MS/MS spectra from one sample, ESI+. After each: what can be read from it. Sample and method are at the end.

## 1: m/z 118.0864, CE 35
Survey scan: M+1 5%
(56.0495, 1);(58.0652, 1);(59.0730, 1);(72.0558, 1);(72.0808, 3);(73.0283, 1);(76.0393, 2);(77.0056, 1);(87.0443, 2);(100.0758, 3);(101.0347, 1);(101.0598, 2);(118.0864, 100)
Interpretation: The ion is C5H12NO2+. Likely class: Carboxylic acids and derivatives. It comes off at 0.9 min.
Assigned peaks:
- 56.0495: C3H6N+ (loss of C2H6O2)
- 58.0652: C3H8N+ (loss of C2H4O2)
- 72.0808: C4H10N+ (loss of CH2O2)
- 73.0283: C3H5O2+ (loss of C2H7N)
- 76.0393: C2H6NO2+ (loss of C3H6)
- 87.0443: C4H7O2+ (loss of CH5N)
- 100.0758: C5H10NO+ (loss of H2O)
- 101.0598: C5H9O2+ (loss of NH3)
- 118.0864: C5H12NO2+ (precursor)

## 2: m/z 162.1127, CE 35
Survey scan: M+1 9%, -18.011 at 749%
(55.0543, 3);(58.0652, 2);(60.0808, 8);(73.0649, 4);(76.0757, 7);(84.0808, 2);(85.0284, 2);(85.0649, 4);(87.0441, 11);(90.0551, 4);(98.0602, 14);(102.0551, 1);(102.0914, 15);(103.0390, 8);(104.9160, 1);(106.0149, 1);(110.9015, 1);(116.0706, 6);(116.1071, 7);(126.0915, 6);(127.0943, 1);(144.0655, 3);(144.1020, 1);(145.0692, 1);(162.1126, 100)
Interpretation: The ion is C7H16NO3+. It comes off at 0.9 min.
Assigned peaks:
- 55.0543: C4H7+ (loss of C3H9NO3)
- 58.0652: C3H8N+ (loss of C4H8O3)
- 60.0808: C3H10N+ (loss of C4H6O3)
- 73.0649: C4H9O+ (loss of C3H7NO2)
- 76.0757: C3H10NO+ (loss of C4H6O2)
- 84.0808: C5H10N+ (loss of C2H6O3)
- 85.0284: C4H5O2+ (loss of C3H11NO)
- 85.0649: C5H9O+ (loss of C2H7NO2)
- 87.0441: C4H7O2+ (loss of C3H9NO)
- 90.0551: C3H8NO2+ (loss of C4H8O)
- 98.0602: C5H8NO+ (loss of C2H8O2)
- 102.0551: C4H8NO2+ (loss of C3H8O)
- 102.0914: C5H12NO+ (loss of C2H4O2)
- 103.0390: C4H7O3+ (loss of C3H9N)
- 116.0706: C5H10NO2+ (loss of C2H6O)
- 116.1071: C6H14NO+ (loss of CH2O2)
- 126.0915: C7H12NO+ (loss of 2 H2O)
- 144.1020: C7H14NO2+ (loss of H2O)
- 162.1126: C7H16NO3+ (precursor)

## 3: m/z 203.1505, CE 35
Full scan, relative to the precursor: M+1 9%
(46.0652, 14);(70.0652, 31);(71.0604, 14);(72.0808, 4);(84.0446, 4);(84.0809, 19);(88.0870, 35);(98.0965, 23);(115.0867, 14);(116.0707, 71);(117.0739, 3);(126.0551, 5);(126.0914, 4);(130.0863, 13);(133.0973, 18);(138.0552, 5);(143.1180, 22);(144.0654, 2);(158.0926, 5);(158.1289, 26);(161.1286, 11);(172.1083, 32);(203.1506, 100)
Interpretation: Symmetric dimethylarginine, CN=C(NC)NCCCC(N)C(=O)O; C8H18N4O2, [M+H]+. No standard was run. Likely class: Carboxylic acids and derivatives. It comes off at 0.9 min.
Candidates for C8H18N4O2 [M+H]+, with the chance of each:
- Symmetric dimethylarginine, CN=C(NC)NCCCC(N)C(=O)O, p=0.90
- none of these, p=0.10
Assigned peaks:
- 46.0652: C2H8N+ (loss of C6H11N3O2)
- 70.0652: C4H8N+ (loss of C4H11N3O2)
- 71.0604: C3H7N2+ (loss of C5H12N2O2)
- 72.0808: C4H10N+ (loss of C4H9N3O2)
- 84.0446: C4H6NO+ (loss of C4H13N3O)
- 84.0809: C5H10N+ (loss of C3H9N3O2)
- 88.0870: C3H10N3+ (loss of C5H9NO2)
- 98.0965: C6H12N+ (loss of C2H7N3O2)
- 115.0867: C5H11N2O+ (loss of C3H8N2O)
- 116.0707: C5H10NO2+ from *CCCC(N)C(=O)O
- 126.0914: C7H12NO+ (loss of CH7N3O)
- 130.0863: C6H12NO2+ (loss of C2H7N3)
- 133.0973: C5H13N2O2+ from *NCCCC(N)C(=O)O
- 143.1180: C7H15N2O+ (loss of CH4N2O)
- 158.0926: C6H12N3O2+ (loss of C2H7N)
- 158.1289: C7H16N3O+ (loss of CH3NO)
- 161.1286: C7H17N2O2+ (loss of CH2N2)
- 172.1083: C7H14N3O2+ (loss of CH5N)
- 203.1506: C8H19N4O2+ (precursor)

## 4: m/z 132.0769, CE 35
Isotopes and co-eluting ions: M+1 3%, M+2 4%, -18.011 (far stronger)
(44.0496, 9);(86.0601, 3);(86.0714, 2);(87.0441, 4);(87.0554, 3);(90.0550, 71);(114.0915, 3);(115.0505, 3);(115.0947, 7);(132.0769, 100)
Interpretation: Putatively Creatine (C4H9N3O2, [M+H]+): CN(CC(=O)O)C(=N)N. Belongs to Carboxylic acids and derivatives. It comes off at 0.9 min.
Assigned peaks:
- 44.0496: C2H6N+ (loss of C2H4N2O2)
- 87.0554: C3H7N2O+ (loss of CH3NO)
- 90.0550: C3H8NO2+ (loss of CH2N2)
- 115.0505: C4H7N2O2+ (loss of NH3)
- 132.0769: C4H10N3O2+ (precursor)

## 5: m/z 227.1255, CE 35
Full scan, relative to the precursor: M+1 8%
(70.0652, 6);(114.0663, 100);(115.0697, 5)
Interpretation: The ion is C8H15N6O2+. It comes off at 0.9 min.
Assigned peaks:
- 70.0652: C4H8N+ (loss of C4H7N5O2)
- 114.0663: C4H8N3O+ (loss of C4H7N3O)

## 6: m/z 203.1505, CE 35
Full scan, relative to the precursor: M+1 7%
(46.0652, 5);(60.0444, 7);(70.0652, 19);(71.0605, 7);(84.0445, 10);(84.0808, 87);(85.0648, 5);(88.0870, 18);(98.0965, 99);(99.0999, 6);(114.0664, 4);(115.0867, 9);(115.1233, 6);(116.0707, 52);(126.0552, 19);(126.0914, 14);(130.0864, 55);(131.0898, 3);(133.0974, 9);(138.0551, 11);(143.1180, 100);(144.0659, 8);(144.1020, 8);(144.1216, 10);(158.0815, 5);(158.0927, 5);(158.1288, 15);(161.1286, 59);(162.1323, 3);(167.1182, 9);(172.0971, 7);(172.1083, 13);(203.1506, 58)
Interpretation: C8H19N4O2+; most likely C8H18N4O2 as [M+H]+. No structure assigned. Likely class: Carboxylic acids and derivatives. It comes off at 0.9 min.
Assigned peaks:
- 46.0652: C2H8N+ (loss of C6H11N3O2)
- 60.0444: C2H6NO+ (loss of C6H13N3O)
- 70.0652: C4H8N+ (loss of C4H11N3O2)
- 71.0605: C3H7N2+ (loss of C5H12N2O2)
- 84.0445: C4H6NO+ (loss of C4H13N3O)
- 84.0808: C5H10N+ (loss of C3H9N3O2)
- 85.0648: C5H9O+ (loss of C3H10N4O)
- 88.0870: C3H10N3+ (loss of C5H9NO2)
- 98.0965: C6H12N+ (loss of C2H7N3O2)
- 114.0664: C4H8N3O+ (loss of C4H11NO)
- 115.0867: C5H11N2O+ (loss of C3H8N2O)
- 115.1233: C6H15N2+ (loss of C2H4N2O2)
- 116.0707: C5H10NO2+ (loss of C3H9N3)
- 126.0914: C7H12NO+ (loss of CH7N3O)
- 130.0864: C6H12NO2+ (loss of C2H7N3)
- 133.0974: C5H13N2O2+ (loss of C3H6N2)
- 143.1180: C7H15N2O+ (loss of CH4N2O)
- 144.1020: C7H14NO2+ (loss of CH5N3)
- 158.0927: C6H12N3O2+ (loss of C2H7N)
- 158.1288: C7H16N3O+ (loss of CH3NO)
- 161.1286: C7H17N2O2+ (loss of CH2N2)
- 172.1083: C7H14N3O2+ (loss of CH5N)
- 203.1506: C8H19N4O2+ (precursor)

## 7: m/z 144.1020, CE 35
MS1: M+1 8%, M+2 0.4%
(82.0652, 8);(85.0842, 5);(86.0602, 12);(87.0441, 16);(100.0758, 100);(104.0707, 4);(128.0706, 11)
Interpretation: The ion is C7H14NO2+. It comes off at 0.9 min.
Assigned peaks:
- 82.0652: C5H8N+ (loss of C2H6O2)
- 86.0602: C4H8NO+ (loss of C3H6O)
- 87.0441: C4H7O2+ (loss of C3H7N)
- 100.0758: C5H10NO+ (loss of C2H4O)
- 128.0706: C6H10NO2+ (loss of CH4)

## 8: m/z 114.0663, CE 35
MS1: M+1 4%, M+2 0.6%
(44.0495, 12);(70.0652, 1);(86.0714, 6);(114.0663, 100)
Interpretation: The ion is C4H8N3O+. Possibly formed in the source. It comes off at 0.9 min.
Assigned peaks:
- 44.0495: C2H6N+ (loss of C2H2N2O)
- 86.0714: C3H8N3+ (loss of CO)
- 114.0663: C4H8N3O+ (precursor)

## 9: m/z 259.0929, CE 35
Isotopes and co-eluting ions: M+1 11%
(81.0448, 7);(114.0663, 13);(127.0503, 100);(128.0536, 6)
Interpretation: C10H15N2O6+; most likely C10H14N2O6 as [M+H]+. No structure assigned. It comes off at 0.9 min.
Candidates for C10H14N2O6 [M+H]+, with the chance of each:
- Imidazoleacetic acid riboside, O=C(O)Cc1cn(C2OC(CO)C(O)C2O)cn1, p=0.35
- O=C(O)Cc1cncn1C1OC(CO)C(O)C1O, p=0.05
- none of these, p=0.60
Assigned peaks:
- 81.0448: C4H5N2+ (loss of C6H10O6)
- 127.0503: C5H7N2O2+ (loss of C5H8O4)

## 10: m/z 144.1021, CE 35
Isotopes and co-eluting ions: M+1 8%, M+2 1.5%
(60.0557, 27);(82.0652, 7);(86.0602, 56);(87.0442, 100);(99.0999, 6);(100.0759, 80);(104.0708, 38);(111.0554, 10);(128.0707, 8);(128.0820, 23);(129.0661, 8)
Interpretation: The ion is C7H14NO2+. It comes off at 0.9 min.
Assigned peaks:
- 82.0652: C5H8N+ (loss of C2H6O2)
- 86.0602: C4H8NO+ (loss of C3H6O)
- 87.0442: C4H7O2+ (loss of C3H7N)
- 100.0759: C5H10NO+ (loss of C2H4O)
- 104.0708: C4H10NO2+ (loss of C3H4)
- 128.0707: C6H10NO2+ (loss of CH4)

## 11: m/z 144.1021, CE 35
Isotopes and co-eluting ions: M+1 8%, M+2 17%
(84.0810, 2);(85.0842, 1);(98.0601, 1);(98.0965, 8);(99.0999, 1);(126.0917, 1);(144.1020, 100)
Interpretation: The ion is C7H14NO2+. It comes off at 0.9 min.
Assigned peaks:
- 84.0810: C5H10N+ (loss of C2H4O2)
- 98.0601: C5H8NO+ (loss of C2H6O)
- 98.0965: C6H12N+ (loss of CH2O2)
- 126.0917: C7H12NO+ (loss of H2O)
- 144.1020: C7H14NO2+ (precursor)

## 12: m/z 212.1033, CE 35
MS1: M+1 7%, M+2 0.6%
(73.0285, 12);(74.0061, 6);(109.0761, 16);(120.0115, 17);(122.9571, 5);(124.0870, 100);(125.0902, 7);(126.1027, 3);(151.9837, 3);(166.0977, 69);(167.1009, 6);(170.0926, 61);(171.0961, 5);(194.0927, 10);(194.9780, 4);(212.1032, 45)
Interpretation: Level 3: C9H13N3O3 | [M+H]+ | N-Acetyl-3-methylhistidine or isomer | CC(=O)NC(Cc1cncn1C)C(=O)O. It comes off at 0.9 min.
Assigned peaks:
- 109.0761: C6H9N2+ (loss of C3H5NO3)
- 124.0870: C6H10N3+ (loss of C3H4O3)
- 126.1027: C6H12N3+ (loss of C3H2O3)
- 166.0977: C8H12N3O+ (loss of CH2O2)
- 170.0926: C7H12N3O2+ (loss of C2H2O)
- 194.0927: C9H12N3O2+ (loss of H2O)
- 212.1032: C9H14N3O3+ (precursor)

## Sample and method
Instrument: Thermo Orbitrap Exploris 480
Preparation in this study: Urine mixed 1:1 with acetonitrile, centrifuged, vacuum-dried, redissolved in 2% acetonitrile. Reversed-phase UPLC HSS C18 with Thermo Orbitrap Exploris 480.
Run type: pooled QC
Sample: material: Urine; sample source: Solvent Mixture; chromatography: Reversed phase; ACQUITY UPLC HSS C18 (100 x 2.1mm,1.8um)
Project: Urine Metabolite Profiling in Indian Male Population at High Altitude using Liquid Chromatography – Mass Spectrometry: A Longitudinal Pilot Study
